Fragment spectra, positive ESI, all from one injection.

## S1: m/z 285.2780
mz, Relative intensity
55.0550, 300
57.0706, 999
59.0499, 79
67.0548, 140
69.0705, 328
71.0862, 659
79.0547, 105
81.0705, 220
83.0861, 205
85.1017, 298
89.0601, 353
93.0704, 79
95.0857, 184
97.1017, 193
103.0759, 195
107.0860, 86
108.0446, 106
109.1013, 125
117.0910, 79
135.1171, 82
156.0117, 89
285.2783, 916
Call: Ion formula C18H37O2+; adduct and structure open. Likely class: Fatty Acyls. Eluted at 2 s.
Peak formulas, by exact mass: 285.2783 precursor; 135.1171 C10H15+ (loss of C8H22O2); 117.0910 C6H13O2+ (loss of C12H24); 109.1013 C8H13+ (loss of C10H24O2); 107.0860 C8H11+ (loss of C10H26O2); 103.0759 C5H11O2+ (loss of C13H26); 97.1017 C7H13+ (loss of C11H24O2); 95.0857 C7H11+ (loss of C11H26O2); 93.0704 C7H9+ (loss of C11H28O2); 85.1017 C6H13+; 83.0861 C6H11+; 81.0705 C6H9+; 79.0547 C6H7+; 71.0862 C5H11+; 69.0705 C5H9+; 67.0548 C5H7+; 59.0499 C3H7O+; 57.0706 C4H9+; 55.0550 C4H7+

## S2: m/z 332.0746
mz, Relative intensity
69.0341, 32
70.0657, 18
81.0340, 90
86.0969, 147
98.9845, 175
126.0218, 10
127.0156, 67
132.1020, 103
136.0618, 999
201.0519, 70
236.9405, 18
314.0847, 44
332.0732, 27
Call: C10H15N5O6P+; most likely C10H14N5O6P as [M+H]+. No structure assigned. Likely class: Purine nucleotides. Eluted at 27 s.
Structure candidates for C10H14N5O6P [M+H]+, most likely first: 30% Nc1ncnc2c1ncn2C1CC(OP(=O)(O)O)C(CO)O1; 17% Deoxyadenosine monophosphate, Nc1ncnc2c1ncn2C1CC(O)C(COP(=O)(O)O)O1; 3% CC1OC(n2cnc3c(N)ncnc32)C(O)C1OP(=O)(O)O; 50% other
Peak formulas, by exact mass: 332.0732 precursor; 127.0156 C2H8O4P+; 98.9845 H4O4P+; 86.0969 C5H12N+; 81.0340 C5H5O+

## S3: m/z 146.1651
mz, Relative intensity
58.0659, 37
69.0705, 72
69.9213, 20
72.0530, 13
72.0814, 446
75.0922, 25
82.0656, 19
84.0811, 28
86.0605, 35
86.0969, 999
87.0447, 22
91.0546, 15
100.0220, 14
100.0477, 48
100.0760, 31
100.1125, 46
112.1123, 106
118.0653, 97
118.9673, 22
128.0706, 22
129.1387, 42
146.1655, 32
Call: C7H20N3+; most likely C7H19N3 as [M+H]+. No structure assigned. Likely class: Organonitrogen compounds. Eluted at 63 s.
Peak formulas, by exact mass: 146.1655 precursor; 129.1387 C7H17N2+ (loss of NH3); 100.1125 C6H14N+ (loss of CH6N2); 86.0969 C5H12N+ (loss of C2H8N2); 72.0814 C4H10N+ (loss of C3H10N2); 69.0705 C5H9+ (loss of C2H11N3)

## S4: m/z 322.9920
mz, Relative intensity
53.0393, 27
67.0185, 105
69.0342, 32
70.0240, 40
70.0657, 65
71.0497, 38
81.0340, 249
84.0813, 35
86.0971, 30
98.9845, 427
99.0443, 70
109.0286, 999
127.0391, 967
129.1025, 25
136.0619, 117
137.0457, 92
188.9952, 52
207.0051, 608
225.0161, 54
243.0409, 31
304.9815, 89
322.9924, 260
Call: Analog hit: Inositol 3,4-bisphosphate | O=P(O)(O)OC1C(O)C(O)C(O)C(O)C1OP(=O)(O)O | [M+H]+ | delta -18.0106 | -H2O. (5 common, 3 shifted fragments) That gives C6H13O11P2+. Treat the relationship as a lead only. Eluted at 76 s.
Peak formulas, by exact mass: 322.9924 precursor; 304.9815 C6H11O10P2+ (loss of H2O); 225.0161 C6H10O7P+ (loss of H3PO4); 127.0391 C6H7O3+ (loss of H6O8P2); 109.0286 C6H5O2+; 99.0443 C5H7O2+; 98.9845 H4O4P+; 81.0340 C5H5O+

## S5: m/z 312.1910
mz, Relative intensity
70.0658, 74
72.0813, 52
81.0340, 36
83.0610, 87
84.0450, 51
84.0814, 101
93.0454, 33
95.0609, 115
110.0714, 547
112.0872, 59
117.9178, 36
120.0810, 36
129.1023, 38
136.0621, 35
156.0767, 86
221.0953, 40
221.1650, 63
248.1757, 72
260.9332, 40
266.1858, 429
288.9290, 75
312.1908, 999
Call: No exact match. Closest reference: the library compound, CCCCCCCCC(=O)NC(Cc1c[nH]cn1)C(=O)O ([M+H]+ 296.1969), shifted by +15.9949 (+O). 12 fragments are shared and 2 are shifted. Ion C15H26N3O4+, neutral C15H25N3O4. The link is tentative. Eluted at 91 s.
Peak formulas, by exact mass: 312.1908 precursor; 266.1858 C14H24N3O2+ (loss of CH2O2); 248.1757 C14H22N3O+ (loss of CH2O2 + H2O); 156.0767 C6H10N3O2+ (loss of C9H16O2); 129.1023 C6H13N2O+ (loss of C9H13NO3); 120.0810 C8H10N+ (loss of C7H16N2O4); 112.0872 C5H10N3+; 110.0714 C5H8N3+; 95.0609 C5H7N2+; 93.0454 C5H5N2+; 84.0814 C5H10N+; 84.0450 C4H6NO+; 83.0610 C4H7N2+; 72.0813 C4H10N+; 70.0658 C4H8N+

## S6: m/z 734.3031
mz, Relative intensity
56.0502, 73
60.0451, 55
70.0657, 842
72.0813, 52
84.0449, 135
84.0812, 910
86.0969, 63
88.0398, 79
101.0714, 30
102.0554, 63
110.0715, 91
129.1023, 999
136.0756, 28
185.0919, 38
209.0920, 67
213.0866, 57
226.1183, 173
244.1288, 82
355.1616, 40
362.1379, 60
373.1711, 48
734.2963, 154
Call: Ion formula C29H48N7O13S+; adduct and structure open. Likely class: Polypeptides. Eluted at 126 s.
Peak formulas, by exact mass: 734.2963 precursor; 226.1183 C10H16N3O3+; 209.0920 C10H13N2O3+; 129.1023 C6H13N2O+; 110.0715 C5H8N3+; 102.0554 C4H8NO2+; 88.0398 C3H6NO2+; 86.0969 C5H12N+; 84.0812 C5H10N+; 84.0449 C4H6NO+; 72.0813 C4H10N+; 70.0657 C4H8N+; 60.0451 C2H6NO+; 56.0502 C3H6N+

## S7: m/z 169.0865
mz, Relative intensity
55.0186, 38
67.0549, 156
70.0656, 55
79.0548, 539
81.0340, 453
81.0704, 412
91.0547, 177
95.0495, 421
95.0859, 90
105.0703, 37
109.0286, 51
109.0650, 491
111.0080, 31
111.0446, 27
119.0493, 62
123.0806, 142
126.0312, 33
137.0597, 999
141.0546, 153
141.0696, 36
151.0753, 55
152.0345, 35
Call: Ion formula C9H13O3+; adduct and structure open. Eluted at 138 s.
Peak formulas, by exact mass: 151.0753 C9H11O2+ (loss of H2O); 141.0546 C7H9O3+ (loss of C2H4); 137.0597 C8H9O2+ (loss of CH4O); 123.0806 C8H11O+ (loss of CH2O2); 119.0493 C8H7O+ (loss of CH6O2); 109.0650 C7H9O+ (loss of C2H4O2); 109.0286 C6H5O2+ (loss of C3H8O); 95.0859 C7H11+ (loss of C2H2O3); 95.0495 C6H7O+ (loss of C3H6O2); 91.0547 C7H7+ (loss of C2H6O3); 81.0704 C6H9+ (loss of C3H4O3); 81.0340 C5H5O+ (loss of C4H8O2); 79.0548 C6H7+ (loss of C3H6O3); 67.0549 C5H7+ (loss of C4H6O3)

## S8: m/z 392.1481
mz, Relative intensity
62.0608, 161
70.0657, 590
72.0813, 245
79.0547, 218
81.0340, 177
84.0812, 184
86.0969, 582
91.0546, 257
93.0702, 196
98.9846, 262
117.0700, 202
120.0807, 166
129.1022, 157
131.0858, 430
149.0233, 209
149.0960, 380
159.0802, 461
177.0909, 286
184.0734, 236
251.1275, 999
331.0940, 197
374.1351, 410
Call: Precursor ion composition C23H22NO5+; no structure assigned. Eluted at 140 s.
Peak formulas, by exact mass: 184.0734 C9H12O4+•; 177.0909 C11H13O2+; 159.0802 C11H11O+; 149.0960 C10H13O+; 149.0233 C8H5O3+; 131.0858 C10H11+; 120.0807 C8H10N+; 117.0700 C9H9+; 93.0702 C7H9+; 91.0546 C7H7+; 86.0969 C5H12N+; 84.0812 C5H10N+; 81.0340 C5H5O+; 79.0547 C6H7+; 72.0813 C4H10N+; 70.0657 C4H8N+; 62.0608 C2H8NO+

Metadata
Source: Golden Syrian hamster
MS platform: Q Exactive Plus
Run details: method: C8 column, positive mode, Q Exactive Plus; treatment: no antibiotics; material: spleen; health: infected with Leishmania donovani
Project: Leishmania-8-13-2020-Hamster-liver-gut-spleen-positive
